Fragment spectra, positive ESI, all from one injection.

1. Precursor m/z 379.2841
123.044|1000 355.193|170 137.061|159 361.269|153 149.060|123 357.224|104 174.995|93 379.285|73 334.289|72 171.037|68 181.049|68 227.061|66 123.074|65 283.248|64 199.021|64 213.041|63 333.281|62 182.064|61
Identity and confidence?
The ion is C23H39O4+. RT 7.1 min.
Fragment ions: 123.044 C7H7O2+; 181.049 C9H9O4+ (C14H30 lost); 379.285 precursor

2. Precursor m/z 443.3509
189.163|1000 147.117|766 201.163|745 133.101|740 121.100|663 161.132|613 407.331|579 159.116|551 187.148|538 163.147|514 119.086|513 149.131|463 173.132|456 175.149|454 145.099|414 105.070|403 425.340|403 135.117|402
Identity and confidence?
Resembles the [M+H]+ spectrum of Soyaspongenol C (CC1(C)C=CC2(C)CCC3(C)C(=CCC4C5(C)CCC(O)C(C)(CO)C5CCC43C)C2C1, m/z 441.3727); the precursor differs by +O -CH2. Likely C29H46O3, observed as [M+H]+. The formula is firmer than the structure. RT 7.5 min.
Fragment ions: 105.070 C8H9+; 119.086 C9H11+; 121.100 C9H13+; 133.101 C10H13+; 135.117 C10H15+; 147.117 C11H15+; 149.131 C11H17+; 159.116 C12H15+; 161.132 C12H17+; 163.147 C12H19+; 173.132 C13H17+; 175.149 C13H19+; 187.148 C14H19+; 189.163 C14H21+; 201.163 C15H21+; 425.340 C29H45O2+ (H2O lost)

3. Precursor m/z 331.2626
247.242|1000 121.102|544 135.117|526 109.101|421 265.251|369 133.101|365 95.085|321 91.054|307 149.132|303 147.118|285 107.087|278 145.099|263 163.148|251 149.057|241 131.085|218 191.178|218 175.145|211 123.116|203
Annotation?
The ion is C22H35O2+. RT 8.0 min.
Fragment ions: 91.054 C7H7+; 95.085 C7H11+; 109.101 C8H13+; 123.116 C9H15+; 131.085 C10H11+; 133.101 C10H13+ (C12H22O2 lost); 135.117 C10H15+ (C12H20O2 lost); 149.132 C11H17+ (C11H18O2 lost); 163.148 C12H19+ (C10H16O2 lost); 191.178 C14H23+ (C8H12O2 lost); 247.242 C18H31+ (C4H4O2 lost); 265.251 C18H33O+ (C4H2O lost)

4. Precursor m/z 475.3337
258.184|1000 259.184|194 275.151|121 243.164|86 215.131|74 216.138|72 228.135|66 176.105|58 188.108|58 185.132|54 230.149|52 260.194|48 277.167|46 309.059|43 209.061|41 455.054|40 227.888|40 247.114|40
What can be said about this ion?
No annotation. RT 8.9 min.

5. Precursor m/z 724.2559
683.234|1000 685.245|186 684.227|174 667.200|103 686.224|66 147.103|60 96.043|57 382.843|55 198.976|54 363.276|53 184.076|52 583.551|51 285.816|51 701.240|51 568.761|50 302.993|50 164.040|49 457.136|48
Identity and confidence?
No annotation. RT 9.1 min.

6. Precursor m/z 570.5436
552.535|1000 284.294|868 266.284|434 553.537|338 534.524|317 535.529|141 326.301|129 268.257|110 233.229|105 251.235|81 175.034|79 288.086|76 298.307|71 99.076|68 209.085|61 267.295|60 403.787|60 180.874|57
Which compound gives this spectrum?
C35H72NO4+; most likely C35H71NO4 as [M+H]+. No structure assigned. Likely class: Sphingolipids. RT 10.3 min.
Fragment ions: 251.235 C17H31O+; 266.284 C18H36N+; 284.294 C18H38NO+; 534.524 C35H68NO2+ (2 H2O lost); 552.535 C35H70NO3+ (H2O lost)

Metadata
Species: Mus musculus
MS platform: impact
This injection: method: C18 RP-UHPLC, Bruker Maxis Impact, positive ESI; material: caecum tissue; health: healthy; extract: methanol-water (1:1)
Dataset: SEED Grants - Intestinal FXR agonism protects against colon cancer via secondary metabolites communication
Tags: SEED Grants, Mouse, GNPS, Metabolomics
MassIVE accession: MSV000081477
